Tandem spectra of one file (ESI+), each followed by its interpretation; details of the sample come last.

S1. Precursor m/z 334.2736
strong (>30%): 334.273 [C21H36NO2+ precursor] 149.060 [C9H9O2+ (C12H27N lost)]
medium (5-30%): 166.057 165.056 150.062 105.032 [C7H5O+]
weak (<5%): 279.234 197.011 151.061 121.029 [C7H5O2+] 80.047
Identity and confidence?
The ion is C21H36NO2+. Confidence 0.91. Eluted at 273 s.

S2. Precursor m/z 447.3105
strong (>30%): 447.310 [C27H43O5+ precursor] 273.221 [C19H29O+ (C8H14O4 lost)] 255.211 [C19H27+ (C8H16O5 lost)]
medium (5-30%): 274.226 256.213 161.133 [C12H17+] 157.088 145.103
weak (<5%): 445.277 401.301 213.162 199.147 [C15H19+] 173.133 [C13H17+] 165.089 163.077 162.134 160.124 159.121 147.116 135.118 133.102 [C10H13+] 99.044 [C5H7O2+]
Best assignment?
Likely formula C27H42O5 ([M+H]+, ion C27H43O5+). Confidence 0.94. Eluted at 363 s.
Structure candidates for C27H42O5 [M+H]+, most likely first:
  CC1COC2(OC3CC4C5CCC6CC(O)CCC6(C)C5CCC4(C)C3C2C)C(O)C1=O, p=30%
  CC1C2C(CC3C4CCC5CC(O)CCC5(C)C4CCC32C)OC12CCC(C(=O)O)CO2 (in silico), p=4%
  other, p=66%

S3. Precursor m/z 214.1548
strong (>30%): 214.155 [C10H20N3O2+ precursor]
medium (5-30%): 195.149 146.092 [C5H12N3O2+ (C5H8 lost)]
weak (<5%): 167.070 147.090 128.083 125.986 104.071 [C4H10NO2+ (C6H10N2 lost)] 87.043 86.061 [C4H8NO+ (C6H12N2O lost)]
Best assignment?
Likely formula C10H19N3O2 ([M+H]+, ion C10H20N3O2+). Confidence 0.93. Eluted at 118 s.
Structure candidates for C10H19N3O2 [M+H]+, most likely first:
  N-(3-carboxypropyl)-N-(3-methyl-2-butenyl) guanidine, CC(C)=CCN(CCCC(=O)O)C(=N)N, p=14%
  CC(C)=CCNC(N)=NCCCC(=O)O, p=14%
  other, p=72%

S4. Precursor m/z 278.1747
strong (>30%): 278.175 [C16H24NO3+ precursor] 86.096 [C5H12N+ (C11H12O3 lost)]
medium (5-30%): 260.164 [C16H22NO2+ (H2O lost)] 255.135 205.075 168.140 166.123 [C10H16NO+ (C6H8O2 lost)] 165.099 110.073
weak (<5%): 267.122 266.101 265.112 256.921 247.083 246.098 241.197 235.062 226.035 216.028 202.928 202.089 201.087 193.083 191.077 189.073 169.003 164.152 144.075 140.068 137.055 133.104 131.049 [C9H7O+ (C7H17NO2 lost)] 124.126 111.044 [C6H7O2+ (C10H17NO lost)] 97.063 95.084
What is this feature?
The ion is C16H24NO3+. Confidence 0.95. Eluted at 221 s.

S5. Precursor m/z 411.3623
strong (>30%): 411.362 [C29H47O+ precursor]
medium (5-30%): 393.351 [C29H45+ (H2O lost)] 233.189 [C16H25O+ (C13H22 lost)] 229.196 [C17H25+ (C12H22O lost)] 219.175 [C15H23O+ (C14H24 lost)] 217.194 [C16H25+ (C13H22O lost)] 215.181 203.179 [C15H23+] 201.165 193.159 [C13H21O+] 191.178 189.164 [C14H21+] 177.164 [C13H21+] 175.148 [C13H19+] 163.147 [C12H19+] 161.132 [C12H17+] 149.132 [C11H17+] 147.118 135.117 [C10H15+] 133.101 [C10H13+] 123.116 [C9H15+] 121.102 119.086 [C9H11+] 109.100 [C8H13+] 95.085 [C7H11+]
weak (<5%): 394.358 339.304 [C25H39+ (C4H8O lost)] 257.226 [C19H29+ (C10H18O lost)] 245.227 [C18H29+ (C11H18O lost)] 207.173 [C14H23O+] 205.196 [C15H25+] 192.180 187.149 159.117 [C12H15+] 149.061 81.069 [C6H9+]
Identity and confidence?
The ion is C29H47O+. Confidence 1.00. Eluted at 435 s.

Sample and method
Species: Homo sapiens
MS platform: maXis
Study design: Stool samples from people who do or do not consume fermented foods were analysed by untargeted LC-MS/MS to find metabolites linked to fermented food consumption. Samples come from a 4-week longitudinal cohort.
Sample metadata: material: feces
Dataset: Danone fermentation study
